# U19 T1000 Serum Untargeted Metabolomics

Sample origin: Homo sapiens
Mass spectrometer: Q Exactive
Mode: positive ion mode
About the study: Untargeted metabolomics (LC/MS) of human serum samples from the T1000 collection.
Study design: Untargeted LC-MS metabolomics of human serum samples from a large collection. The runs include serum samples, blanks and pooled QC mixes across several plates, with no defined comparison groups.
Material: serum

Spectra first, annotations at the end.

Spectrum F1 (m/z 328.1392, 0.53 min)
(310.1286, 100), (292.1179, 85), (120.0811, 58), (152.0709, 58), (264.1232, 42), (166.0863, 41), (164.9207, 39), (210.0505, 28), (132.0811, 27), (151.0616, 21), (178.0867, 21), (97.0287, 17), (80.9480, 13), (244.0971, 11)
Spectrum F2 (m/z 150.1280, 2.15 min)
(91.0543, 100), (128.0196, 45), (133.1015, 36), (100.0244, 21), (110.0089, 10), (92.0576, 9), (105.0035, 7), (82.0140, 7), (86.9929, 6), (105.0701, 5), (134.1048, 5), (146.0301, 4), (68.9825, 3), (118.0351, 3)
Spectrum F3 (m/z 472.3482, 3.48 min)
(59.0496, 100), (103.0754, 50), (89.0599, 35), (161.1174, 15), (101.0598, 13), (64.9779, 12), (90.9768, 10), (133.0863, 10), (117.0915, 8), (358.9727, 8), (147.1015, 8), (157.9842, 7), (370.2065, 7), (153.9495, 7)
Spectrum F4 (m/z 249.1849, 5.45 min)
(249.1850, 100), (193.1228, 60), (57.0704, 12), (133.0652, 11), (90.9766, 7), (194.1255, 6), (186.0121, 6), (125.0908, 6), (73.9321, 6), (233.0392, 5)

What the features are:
F1 (328.1392): Ion C15H22NO7+, likely [M+H]+ of C15H21NO7; structure open.
Annotated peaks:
- 310.1286 = C15H20NO6+ loss of H2O
- 292.1179 = C15H18NO5+ loss of 2 H2O
- 264.1232 = C14H18NO4+ loss of CH2O2 + H2O
- 244.0971 = C14H14NO3+ loss of CH8O4
- 178.0867 = C10H12NO2+
- 166.0863 = C9H12NO2+
- 152.0709 = C8H10NO2+
- 132.0811 = C9H10N+
- 120.0811 = C8H10N+
- 97.0287 = C5H5O2+
F2 (150.1280): The ion is C10H16N+. Likely class: Benzene and substituted derivatives.
Annotated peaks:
- 133.1015 = C10H13+ loss of NH3
- 105.0701 = C8H9+ loss of C2H7N
- 91.0543 = C7H7+ loss of C3H9N
F3 (472.3482): Ion C22H50NO9+, likely [M+NH4]+ of C22H46O9; structure open. Likely class: Organooxygen compounds.
Annotated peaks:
- 161.1174 = C8H17O3+
- 147.1015 = C7H15O3+
- 133.0863 = C6H13O3+
- 117.0915 = C6H13O2+
- 103.0754 = C5H11O2+
- 101.0598 = C5H9O2+
- 89.0599 = C4H9O2+
- 59.0496 = C3H7O+
F4 (249.1849): Ion C16H25O2+, likely [M+H]+ of C16H24O2; structure open.
Structure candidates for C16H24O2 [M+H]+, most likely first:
- 3',5'-Bis(tert-butyl)-4'-hydroxyacetophenone, CC(=O)c1cc(C(C)(C)C)c(O)c(C(C)(C)C)c1 0.41
- 1-(3,5-dibutyl-4-hydroxyphenyl)ethanone, CCCCc1cc(C(C)=O)cc(CCCC)c1O 0.03
- none of these 0.56
Annotated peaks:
- 249.1850 = C16H25O2+ precursor
- 193.1228 = C12H17O2+ loss of C4H8
- 133.0652 = C9H9O+
- 57.0704 = C4H9+
